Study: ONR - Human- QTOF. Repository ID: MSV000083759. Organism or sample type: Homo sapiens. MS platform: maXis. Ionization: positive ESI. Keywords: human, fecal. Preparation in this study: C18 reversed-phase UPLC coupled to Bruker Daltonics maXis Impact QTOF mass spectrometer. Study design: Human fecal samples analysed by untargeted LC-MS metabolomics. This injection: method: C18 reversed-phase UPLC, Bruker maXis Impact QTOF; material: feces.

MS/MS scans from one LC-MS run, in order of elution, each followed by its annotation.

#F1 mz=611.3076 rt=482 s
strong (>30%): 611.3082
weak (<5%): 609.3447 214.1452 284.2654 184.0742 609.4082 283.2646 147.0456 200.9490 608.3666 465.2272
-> Unassigned.

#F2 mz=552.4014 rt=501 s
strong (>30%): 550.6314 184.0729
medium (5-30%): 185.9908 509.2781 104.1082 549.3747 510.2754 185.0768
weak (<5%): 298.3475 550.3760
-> LPC 20:0, C28H58NO7P, [M+H]+; lysophosphatidylcholine by its class-specific fragments.
Fragment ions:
184.0729 C5H15NO4P+

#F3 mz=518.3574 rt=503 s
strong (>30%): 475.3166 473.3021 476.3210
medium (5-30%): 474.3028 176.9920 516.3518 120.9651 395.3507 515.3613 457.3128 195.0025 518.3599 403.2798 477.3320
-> Likely formula C25H54NO6P ([M+Na]+, ion C25H54NNaO6P+). Likely class: Glycerophospholipids. Another ion of the same compound would help confirm this.
Fragment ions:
176.9920 C3H7NaO5P+
195.0025 C3H9NaO6P+
395.3507 C23H48NaO3+ loss of C2H6NO3P
473.3021 C23H47NaO6P+ loss of C2H7N
475.3166 C23H49NaO6P+ loss of C2H5N
477.3320 C23H51NaO6P+ loss of C2H3N
518.3599 C25H54NNaO6P+ (precursor)
